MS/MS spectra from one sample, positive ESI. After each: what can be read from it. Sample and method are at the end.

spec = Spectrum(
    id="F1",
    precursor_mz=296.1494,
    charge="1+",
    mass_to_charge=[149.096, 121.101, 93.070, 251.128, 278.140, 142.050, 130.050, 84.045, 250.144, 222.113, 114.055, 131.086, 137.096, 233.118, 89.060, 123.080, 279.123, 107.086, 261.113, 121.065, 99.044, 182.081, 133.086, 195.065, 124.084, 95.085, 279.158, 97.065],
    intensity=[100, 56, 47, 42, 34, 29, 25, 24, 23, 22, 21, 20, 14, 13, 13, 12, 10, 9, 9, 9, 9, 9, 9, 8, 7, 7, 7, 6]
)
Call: Ion formula C15H22NO5+; adduct and structure open. Estimated probability 1.00. It comes off at 327 s.
Peak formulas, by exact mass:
  84.045 C4H6NO+
  89.060 C4H9O2+
  93.070 C7H9+
  95.085 C7H11+
  97.065 C6H9O+
  99.044 C5H7O2+
  107.086 C8H11+
  114.055 C5H8NO2+
  121.065 C8H9O+
  130.050 C5H8NO3+
  131.086 C10H11+
  142.050 C6H8NO3+
  149.096 C10H13O+
  182.081 C9H12NO3+
  195.065 C10H11O4+
  222.113 C12H16NO3+
  233.118 C14H17O3+
  250.144 C14H20NO3+
  251.128 C14H19O4+
  261.113 C15H17O4+
  279.123 C15H19O5+

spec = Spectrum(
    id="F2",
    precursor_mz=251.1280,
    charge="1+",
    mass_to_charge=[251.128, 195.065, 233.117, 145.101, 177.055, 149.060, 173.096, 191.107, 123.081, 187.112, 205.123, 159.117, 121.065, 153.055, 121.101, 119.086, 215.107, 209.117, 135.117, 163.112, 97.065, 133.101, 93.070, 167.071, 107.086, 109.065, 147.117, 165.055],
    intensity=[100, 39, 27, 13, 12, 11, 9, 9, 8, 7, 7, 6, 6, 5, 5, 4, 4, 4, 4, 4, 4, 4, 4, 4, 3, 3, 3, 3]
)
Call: Ion formula C14H19O4+; adduct and structure open. Estimated probability 1.00. It comes off at 329 s.
Peak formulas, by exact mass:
  93.070 C7H9+
  97.065 C6H9O+
  107.086 C8H11+
  109.065 C7H9O+
  119.086 C9H11+
  121.065 C8H9O+
  135.117 C10H15+
  145.101 C11H13+
  147.117 C11H15+
  149.060 C9H9O2+
  153.055 C8H9O3+
  159.117 C12H15+
  163.112 C11H15O+
  165.055 C9H9O3+
  167.071 C9H11O3+
  173.096 C12H13O+
  177.055 C10H9O3+
  187.112 C13H15O+
  191.107 C12H15O2+
  195.065 C10H11O4+
  205.123 C13H17O2+
  209.117 C12H17O3+
  215.107 C14H15O2+
  233.117 C14H17O3+
  251.128 C14H19O4+ precursor

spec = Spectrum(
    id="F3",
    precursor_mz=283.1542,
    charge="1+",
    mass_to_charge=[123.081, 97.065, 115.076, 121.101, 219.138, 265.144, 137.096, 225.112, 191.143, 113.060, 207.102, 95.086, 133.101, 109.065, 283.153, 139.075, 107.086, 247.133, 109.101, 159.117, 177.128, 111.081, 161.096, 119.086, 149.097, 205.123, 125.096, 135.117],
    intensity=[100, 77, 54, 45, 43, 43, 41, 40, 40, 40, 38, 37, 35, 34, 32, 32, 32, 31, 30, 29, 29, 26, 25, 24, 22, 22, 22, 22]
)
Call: Ion formula C15H23O5+; adduct and structure open. Estimated probability 1.00. It comes off at 329 s.
Peak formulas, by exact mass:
  95.086 C7H11+
  97.065 C6H9O+
  107.086 C8H11+
  109.065 C7H9O+
  109.101 C8H13+
  111.081 C7H11O+
  113.060 C6H9O2+
  115.076 C6H11O2+
  119.086 C9H11+
  125.096 C8H13O+
  135.117 C10H15+
  139.075 C8H11O2+
  149.097 C10H13O+
  159.117 C12H15+
  161.096 C11H13O+
  177.128 C12H17O+
  191.143 C13H19O+
  205.123 C13H17O2+
  207.102 C12H15O3+
  219.138 C14H19O2+
  225.112 C12H17O4+
  247.133 C15H19O3+
  265.144 C15H21O4+
  283.153 C15H23O5+ precursor

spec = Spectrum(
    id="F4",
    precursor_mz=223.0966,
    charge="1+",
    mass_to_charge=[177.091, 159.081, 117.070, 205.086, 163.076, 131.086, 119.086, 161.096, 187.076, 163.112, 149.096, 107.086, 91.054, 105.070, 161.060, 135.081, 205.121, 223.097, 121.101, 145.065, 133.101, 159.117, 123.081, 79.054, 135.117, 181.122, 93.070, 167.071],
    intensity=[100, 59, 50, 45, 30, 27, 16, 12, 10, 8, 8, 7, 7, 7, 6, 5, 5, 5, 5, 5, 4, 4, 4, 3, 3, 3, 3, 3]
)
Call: Ion formula C12H15O4+; adduct and structure open. Estimated probability 1.00. It comes off at 329 s.
Peak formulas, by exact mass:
  91.054 C7H7+
  105.070 C8H9+
  107.086 C8H11+
  117.070 C9H9+
  119.086 C9H11+
  131.086 C10H11+
  135.081 C9H11O+
  145.065 C10H9O+
  149.096 C10H13O+
  159.081 C11H11O+
  161.060 C10H9O2+
  161.096 C11H13O+
  163.076 C10H11O2+
  177.091 C11H13O2+
  187.076 C12H11O2+
  205.086 C12H13O3+
  223.097 C12H15O4+ precursor

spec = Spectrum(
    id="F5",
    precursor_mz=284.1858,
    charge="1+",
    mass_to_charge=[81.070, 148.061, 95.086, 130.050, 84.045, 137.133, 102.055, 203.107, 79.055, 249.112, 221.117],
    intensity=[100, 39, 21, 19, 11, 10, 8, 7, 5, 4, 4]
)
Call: [M]+ of N-geranyl-L-glutamic acid (C15H26NO4); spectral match. CC(C)=CCCC(C)=CC[NH2+]C(CCC(=O)O)C(=O)O. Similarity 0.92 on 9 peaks. It comes off at 330 s.
Peak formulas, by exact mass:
  79.055 C6H7+
  81.070 C6H9+
  84.045 C4H6NO+
  95.086 C7H11+
  102.055 C4H8NO2+
  130.050 C5H8NO3+
  137.133 C10H17+
  148.061 C5H10NO4+

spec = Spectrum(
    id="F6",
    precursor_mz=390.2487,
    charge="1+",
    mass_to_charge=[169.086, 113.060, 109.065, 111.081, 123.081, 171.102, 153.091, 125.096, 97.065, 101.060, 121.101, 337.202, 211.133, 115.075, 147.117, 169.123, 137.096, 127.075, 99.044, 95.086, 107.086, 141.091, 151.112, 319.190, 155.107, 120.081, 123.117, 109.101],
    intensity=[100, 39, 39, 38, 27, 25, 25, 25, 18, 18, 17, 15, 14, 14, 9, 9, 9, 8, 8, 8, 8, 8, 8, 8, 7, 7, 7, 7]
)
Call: C19H36NO7+; most likely C19H32O7 as [M+NH4]+. No structure assigned. Estimated probability 0.95. It comes off at 330 s.
Peak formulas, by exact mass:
  95.086 C7H11+
  97.065 C6H9O+
  99.044 C5H7O2+
  101.060 C5H9O2+
  107.086 C8H11+
  109.065 C7H9O+
  109.101 C8H13+
  111.081 C7H11O+
  113.060 C6H9O2+
  115.075 C6H11O2+
  123.117 C9H15+
  125.096 C8H13O+
  127.075 C7H11O2+
  141.091 C8H13O2+
  147.117 C11H15+
  151.112 C10H15O+
  153.091 C9H13O2+
  155.107 C9H15O2+
  169.086 C9H13O3+
  169.123 C10H17O2+
  171.102 C9H15O3+
  211.133 C12H19O3+
  319.190 C19H27O4+
  337.202 C19H29O5+

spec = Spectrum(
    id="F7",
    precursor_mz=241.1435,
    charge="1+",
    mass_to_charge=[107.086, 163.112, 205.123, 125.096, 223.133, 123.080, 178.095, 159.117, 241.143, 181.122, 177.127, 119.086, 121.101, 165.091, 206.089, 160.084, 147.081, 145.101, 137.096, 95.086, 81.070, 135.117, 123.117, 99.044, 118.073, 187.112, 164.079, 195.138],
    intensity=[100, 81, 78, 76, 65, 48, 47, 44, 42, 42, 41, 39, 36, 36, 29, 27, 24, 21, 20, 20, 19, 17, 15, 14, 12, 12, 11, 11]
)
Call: C13H21O4+; most likely C13H20O4 as [M+H]+. No structure assigned. Estimated probability 0.84. It comes off at 332 s.
Peak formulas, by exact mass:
  81.070 C6H9+
  95.086 C7H11+
  99.044 C5H7O2+
  107.086 C8H11+
  119.086 C9H11+
  123.117 C9H15+
  125.096 C8H13O+
  135.117 C10H15+
  145.101 C11H13+
  147.081 C10H11O+
  159.117 C12H15+
  163.112 C11H15O+
  165.091 C10H13O2+
  177.127 C12H17O+
  181.122 C11H17O2+
  187.112 C13H15O+
  195.138 C12H19O2+
  205.123 C13H17O2+
  223.133 C13H19O3+
  241.143 C13H21O4+ precursor

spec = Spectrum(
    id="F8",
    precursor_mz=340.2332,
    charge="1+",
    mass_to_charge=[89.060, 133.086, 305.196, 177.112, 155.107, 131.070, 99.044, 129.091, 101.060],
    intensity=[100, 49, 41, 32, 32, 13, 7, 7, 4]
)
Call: C15H34NO7+; most likely C15H30O7 as [M+NH4]+. No structure assigned. Estimated probability 0.97. It comes off at 333 s.
Peak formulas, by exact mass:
  89.060 C4H9O2+
  99.044 C5H7O2+
  129.091 C7H13O2+
  131.070 C6H11O3+
  155.107 C9H15O2+
  177.112 C8H17O4+
  305.196 C15H29O6+

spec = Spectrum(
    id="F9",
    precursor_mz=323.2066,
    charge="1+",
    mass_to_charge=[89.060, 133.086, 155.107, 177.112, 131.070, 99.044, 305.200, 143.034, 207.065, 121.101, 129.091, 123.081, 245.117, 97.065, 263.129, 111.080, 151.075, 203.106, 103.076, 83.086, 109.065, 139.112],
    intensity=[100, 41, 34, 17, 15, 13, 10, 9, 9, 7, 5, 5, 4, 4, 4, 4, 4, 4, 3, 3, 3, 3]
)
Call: C15H31O7+; most likely C15H30O7 as [M+H]+. No structure assigned. Estimated probability 0.80. It comes off at 334 s.
Peak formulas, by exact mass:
  89.060 C4H9O2+
  97.065 C6H9O+
  99.044 C5H7O2+
  129.091 C7H13O2+
  131.070 C6H11O3+
  143.034 C6H7O4+
  155.107 C9H15O2+
  177.112 C8H17O4+

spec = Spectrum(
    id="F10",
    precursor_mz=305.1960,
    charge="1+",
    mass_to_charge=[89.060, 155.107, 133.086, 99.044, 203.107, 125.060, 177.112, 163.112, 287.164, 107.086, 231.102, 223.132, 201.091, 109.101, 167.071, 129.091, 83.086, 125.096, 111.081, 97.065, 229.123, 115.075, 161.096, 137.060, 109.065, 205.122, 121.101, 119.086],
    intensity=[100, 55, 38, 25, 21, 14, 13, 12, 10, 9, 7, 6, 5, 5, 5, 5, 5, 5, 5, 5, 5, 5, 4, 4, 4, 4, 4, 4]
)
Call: C15H29O6+; most likely C15H28O6 as [M+H]+. No structure assigned. Estimated probability 0.90. It comes off at 334 s.
Peak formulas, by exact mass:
  83.086 C6H11+
  89.060 C4H9O2+
  97.065 C6H9O+
  99.044 C5H7O2+
  107.086 C8H11+
  109.101 C8H13+
  111.081 C7H11O+
  115.075 C6H11O2+
  125.060 C7H9O2+
  125.096 C8H13O+
  129.091 C7H13O2+
  155.107 C9H15O2+
  161.096 C11H13O+
  163.112 C11H15O+
  167.071 C9H11O3+
  177.112 C8H17O4+
  203.107 C13H15O2+
  223.132 C13H19O3+

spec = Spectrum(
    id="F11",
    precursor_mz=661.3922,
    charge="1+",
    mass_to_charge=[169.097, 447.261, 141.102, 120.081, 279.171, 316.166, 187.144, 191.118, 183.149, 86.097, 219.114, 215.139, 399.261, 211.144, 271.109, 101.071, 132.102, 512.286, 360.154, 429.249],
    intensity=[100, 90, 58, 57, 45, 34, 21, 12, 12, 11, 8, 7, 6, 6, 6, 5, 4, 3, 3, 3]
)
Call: C33H53N6O8+; most likely C33H52N6O8 as [M+H]+. No structure assigned. Estimated probability 0.99. It comes off at 334 s.
Peak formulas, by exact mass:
  86.097 C5H12N+
  101.071 C4H9N2O+
  120.081 C8H10N+
  132.102 C6H14NO2+
  141.102 C7H13N2O+
  169.097 C8H13N2O2+
  183.149 C10H19N2O+
  187.144 C9H19N2O2+
  191.118 C11H15N2O+
  211.144 C11H19N2O2+
  215.139 C10H19N2O3+
  271.109 C15H15N2O3+
  279.171 C15H23N2O3+
  316.166 C17H22N3O3+
  399.261 C19H35N4O5+
  447.261 C23H35N4O5+

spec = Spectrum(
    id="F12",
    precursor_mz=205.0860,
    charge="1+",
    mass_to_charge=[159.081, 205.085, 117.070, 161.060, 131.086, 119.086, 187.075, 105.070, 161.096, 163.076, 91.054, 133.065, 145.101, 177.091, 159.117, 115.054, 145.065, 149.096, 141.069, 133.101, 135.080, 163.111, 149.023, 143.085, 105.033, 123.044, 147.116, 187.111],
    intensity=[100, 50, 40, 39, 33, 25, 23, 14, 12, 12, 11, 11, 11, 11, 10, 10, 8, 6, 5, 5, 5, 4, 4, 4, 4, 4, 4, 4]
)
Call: Ion formula C12H13O3+; adduct and structure open. Estimated probability 1.00. It comes off at 335 s.
Peak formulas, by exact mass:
  91.054 C7H7+
  105.033 C7H5O+
  105.070 C8H9+
  115.054 C9H7+
  117.070 C9H9+
  119.086 C9H11+
  131.086 C10H11+
  133.065 C9H9O+
  135.080 C9H11O+
  141.069 C11H9+
  143.085 C11H11+
  145.065 C10H9O+
  149.023 C8H5O3+
  149.096 C10H13O+
  159.081 C11H11O+
  161.060 C10H9O2+
  161.096 C11H13O+
  163.076 C10H11O2+
  177.091 C11H13O2+
  187.075 C12H11O2+
  205.085 C12H13O3+ precursor

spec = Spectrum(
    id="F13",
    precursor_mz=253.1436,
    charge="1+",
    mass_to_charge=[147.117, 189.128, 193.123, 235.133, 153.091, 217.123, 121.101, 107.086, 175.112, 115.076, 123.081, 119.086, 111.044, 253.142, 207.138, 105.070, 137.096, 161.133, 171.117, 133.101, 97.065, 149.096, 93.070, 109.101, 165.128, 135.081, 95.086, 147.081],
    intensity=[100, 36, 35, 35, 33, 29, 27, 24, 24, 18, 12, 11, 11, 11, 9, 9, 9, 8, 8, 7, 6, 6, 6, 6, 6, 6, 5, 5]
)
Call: Ion formula C14H21O4+; adduct and structure open. Estimated probability 1.00. It comes off at 335 s.
Chance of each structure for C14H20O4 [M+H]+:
  CC1CCC2CC(=O)OC3OC4(C)CCC1C23O4 (7%)
  CC1=COC2OC3(C)CCC4CCCC1C42OO3 (4%)
  not listed (89%)
Peak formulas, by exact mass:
  93.070 C7H9+
  95.086 C7H11+
  97.065 C6H9O+
  105.070 C8H9+
  107.086 C8H11+
  109.101 C8H13+
  111.044 C6H7O2+
  115.076 C6H11O2+
  119.086 C9H11+
  135.081 C9H11O+
  147.081 C10H11O+
  147.117 C11H15+
  149.096 C10H13O+
  153.091 C9H13O2+
  161.133 C12H17+
  165.128 C11H17O+
  171.117 C13H15+
  175.112 C12H15O+
  189.128 C13H17O+
  193.123 C12H17O2+
  207.138 C13H19O2+
  217.123 C14H17O2+
  235.133 C14H19O3+
  253.142 C14H21O4+ precursor

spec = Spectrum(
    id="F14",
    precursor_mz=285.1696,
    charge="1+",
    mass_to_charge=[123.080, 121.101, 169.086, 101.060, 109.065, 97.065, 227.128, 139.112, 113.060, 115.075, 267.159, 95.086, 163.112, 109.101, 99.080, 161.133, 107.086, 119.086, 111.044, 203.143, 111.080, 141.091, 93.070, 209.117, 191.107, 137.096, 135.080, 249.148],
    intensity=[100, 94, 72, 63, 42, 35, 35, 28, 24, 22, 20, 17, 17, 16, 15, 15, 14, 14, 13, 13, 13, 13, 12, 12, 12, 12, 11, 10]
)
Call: C15H25O5+; most likely C15H24O5 as [M+H]+. No structure assigned. Estimated probability 0.83. It comes off at 338 s.
Peak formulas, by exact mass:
  93.070 C7H9+
  95.086 C7H11+
  97.065 C6H9O+
  99.080 C6H11O+
  101.060 C5H9O2+
  107.086 C8H11+
  109.065 C7H9O+
  109.101 C8H13+
  111.044 C6H7O2+
  111.080 C7H11O+
  113.060 C6H9O2+
  115.075 C6H11O2+
  119.086 C9H11+
  135.080 C9H11O+
  139.112 C9H15O+
  141.091 C8H13O2+
  161.133 C12H17+
  163.112 C11H15O+
  169.086 C9H13O3+
  191.107 C12H15O2+
  203.143 C14H19O+
  209.117 C12H17O3+
  227.128 C12H19O4+
  249.148 C15H21O3+
  267.159 C15H23O4+

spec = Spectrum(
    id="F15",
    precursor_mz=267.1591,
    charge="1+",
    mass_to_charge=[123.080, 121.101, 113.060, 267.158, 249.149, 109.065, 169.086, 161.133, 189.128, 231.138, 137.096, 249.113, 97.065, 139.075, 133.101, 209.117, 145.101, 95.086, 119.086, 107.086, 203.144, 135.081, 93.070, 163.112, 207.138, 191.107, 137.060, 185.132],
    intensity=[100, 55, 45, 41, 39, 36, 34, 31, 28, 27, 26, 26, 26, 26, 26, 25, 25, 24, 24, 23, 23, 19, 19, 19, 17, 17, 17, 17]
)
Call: Ion formula C15H23O4+; adduct and structure open. Estimated probability 1.00. Co-elutes with F14, which gives this ion as a fragment: possibly formed in the source. It comes off at 339 s.
Peak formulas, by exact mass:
  93.070 C7H9+
  95.086 C7H11+
  97.065 C6H9O+
  107.086 C8H11+
  109.065 C7H9O+
  113.060 C6H9O2+
  119.086 C9H11+
  135.081 C9H11O+
  137.060 C8H9O2+
  139.075 C8H11O2+
  145.101 C11H13+
  161.133 C12H17+
  163.112 C11H15O+
  169.086 C9H13O3+
  185.132 C14H17+
  189.128 C13H17O+
  191.107 C12H15O2+
  203.144 C14H19O+
  207.138 C13H19O2+
  209.117 C12H17O3+
  231.138 C15H19O2+
  249.149 C15H21O3+
  267.158 C15H23O4+ precursor

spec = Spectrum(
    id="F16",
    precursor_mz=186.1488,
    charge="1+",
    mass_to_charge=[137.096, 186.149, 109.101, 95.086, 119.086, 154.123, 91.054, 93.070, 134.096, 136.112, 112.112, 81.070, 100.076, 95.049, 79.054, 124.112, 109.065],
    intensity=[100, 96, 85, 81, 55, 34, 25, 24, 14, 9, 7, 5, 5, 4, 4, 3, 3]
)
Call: Ion formula C10H20NO2+; adduct and structure open. Estimated probability 1.00. It comes off at 339 s.
Peak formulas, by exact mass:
  81.070 C6H9+
  91.054 C7H7+
  93.070 C7H9+
  95.049 C6H7O+
  95.086 C7H11+
  100.076 C5H10NO+
  109.101 C8H13+
  112.112 C7H14N+
  119.086 C9H11+
  134.096 C9H12N+
  136.112 C9H14N+
  154.123 C9H16NO+
  186.149 C10H20NO2+ precursor

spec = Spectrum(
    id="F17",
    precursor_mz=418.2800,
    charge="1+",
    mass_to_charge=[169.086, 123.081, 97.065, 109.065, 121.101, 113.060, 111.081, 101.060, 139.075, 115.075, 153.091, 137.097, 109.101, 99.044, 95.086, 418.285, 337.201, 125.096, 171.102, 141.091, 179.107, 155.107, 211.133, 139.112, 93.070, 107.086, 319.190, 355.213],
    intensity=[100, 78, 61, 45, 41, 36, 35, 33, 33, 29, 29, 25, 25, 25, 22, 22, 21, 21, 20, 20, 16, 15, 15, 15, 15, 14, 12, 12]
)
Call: C21H40NO7+; most likely C21H36O7 as [M+NH4]+. No structure assigned. Estimated probability 0.91. It comes off at 340 s.
Peak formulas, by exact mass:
  93.070 C7H9+
  95.086 C7H11+
  97.065 C6H9O+
  99.044 C5H7O2+
  101.060 C5H9O2+
  107.086 C8H11+
  109.065 C7H9O+
  109.101 C8H13+
  111.081 C7H11O+
  113.060 C6H9O2+
  115.075 C6H11O2+
  125.096 C8H13O+
  139.075 C8H11O2+
  139.112 C9H15O+
  141.091 C8H13O2+
  153.091 C9H13O2+
  155.107 C9H15O2+
  169.086 C9H13O3+
  171.102 C9H15O3+
  179.107 C11H15O2+
  211.133 C12H19O3+
  319.190 C19H27O4+
  337.201 C19H29O5+
  418.285 C21H40NO7+ precursor

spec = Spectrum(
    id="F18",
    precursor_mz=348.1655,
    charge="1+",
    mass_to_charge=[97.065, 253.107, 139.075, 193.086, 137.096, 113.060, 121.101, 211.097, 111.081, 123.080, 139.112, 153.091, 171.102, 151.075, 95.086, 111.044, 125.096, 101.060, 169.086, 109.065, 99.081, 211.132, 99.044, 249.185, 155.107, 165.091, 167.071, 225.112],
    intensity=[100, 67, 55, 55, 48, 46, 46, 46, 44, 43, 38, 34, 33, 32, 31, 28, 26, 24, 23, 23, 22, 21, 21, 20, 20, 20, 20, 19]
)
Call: C15H26NO8+; most likely C15H22O8 as [M+NH4]+. No structure assigned. Estimated probability 0.93. It comes off at 341 s.
Peak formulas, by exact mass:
  95.086 C7H11+
  97.065 C6H9O+
  99.044 C5H7O2+
  99.081 C6H11O+
  101.060 C5H9O2+
  109.065 C7H9O+
  111.044 C6H7O2+
  111.081 C7H11O+
  113.060 C6H9O2+
  125.096 C8H13O+
  139.075 C8H11O2+
  139.112 C9H15O+
  151.075 C9H11O2+
  153.091 C9H13O2+
  155.107 C9H15O2+
  165.091 C10H13O2+
  167.071 C9H11O3+
  169.086 C9H13O3+
  171.102 C9H15O3+
  211.097 C11H15O4+
  211.132 C12H19O3+
  225.112 C12H17O4+
  253.107 C13H17O5+

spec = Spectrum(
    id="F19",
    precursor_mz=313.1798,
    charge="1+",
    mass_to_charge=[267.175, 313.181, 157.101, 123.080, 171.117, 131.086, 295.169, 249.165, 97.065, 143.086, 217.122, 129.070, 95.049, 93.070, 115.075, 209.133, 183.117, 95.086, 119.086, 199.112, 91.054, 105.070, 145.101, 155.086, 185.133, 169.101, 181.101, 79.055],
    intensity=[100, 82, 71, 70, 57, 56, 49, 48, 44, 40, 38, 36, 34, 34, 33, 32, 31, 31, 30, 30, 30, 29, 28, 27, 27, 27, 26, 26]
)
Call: Ion formula C20H25O3+; adduct and structure open. Estimated probability 1.00. It comes off at 342 s.
Peak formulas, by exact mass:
  79.055 C6H7+
  91.054 C7H7+
  93.070 C7H9+
  95.049 C6H7O+
  95.086 C7H11+
  97.065 C6H9O+
  105.070 C8H9+
  115.075 C6H11O2+
  119.086 C9H11+
  129.070 C10H9+
  131.086 C10H11+
  143.086 C11H11+
  145.101 C11H13+
  155.086 C12H11+
  157.101 C12H13+
  169.101 C13H13+
  171.117 C13H15+
  181.101 C14H13+
  183.117 C14H15+
  185.133 C14H17+
  199.112 C14H15O+
  209.133 C16H17+
  217.122 C14H17O2+
  267.175 C19H23O+
  295.169 C20H23O2+
  313.181 C20H25O3+ precursor

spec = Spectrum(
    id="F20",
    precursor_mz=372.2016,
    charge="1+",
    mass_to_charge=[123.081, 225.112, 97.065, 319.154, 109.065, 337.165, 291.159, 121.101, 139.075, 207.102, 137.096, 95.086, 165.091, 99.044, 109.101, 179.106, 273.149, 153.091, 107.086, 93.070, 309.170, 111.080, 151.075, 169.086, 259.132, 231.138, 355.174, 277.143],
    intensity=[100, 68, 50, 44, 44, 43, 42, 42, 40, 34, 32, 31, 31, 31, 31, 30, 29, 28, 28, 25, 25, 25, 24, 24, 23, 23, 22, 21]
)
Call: C18H30NO7+; most likely C18H26O7 as [M+NH4]+. No structure assigned. Estimated probability 0.97. It comes off at 344 s.
Peak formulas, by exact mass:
  93.070 C7H9+
  95.086 C7H11+
  97.065 C6H9O+
  99.044 C5H7O2+
  107.086 C8H11+
  109.065 C7H9O+
  109.101 C8H13+
  111.080 C7H11O+
  139.075 C8H11O2+
  151.075 C9H11O2+
  153.091 C9H13O2+
  165.091 C10H13O2+
  169.086 C9H13O3+
  179.106 C11H15O2+
  207.102 C12H15O3+
  225.112 C12H17O4+
  231.138 C15H19O2+
  259.132 C16H19O3+
  273.149 C17H21O3+
  277.143 C16H21O4+
  291.159 C17H23O4+
  309.170 C17H25O5+
  319.154 C18H23O5+
  337.165 C18H25O6+

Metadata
Sample origin: Pseudo-nitzschia cuspidata
Mass spectrometer: Q Exactive
Treatment: jasmonic acid
Method: Q Exactive
Project: 220420 PcuspJA EnvMetabOrbi
Accession: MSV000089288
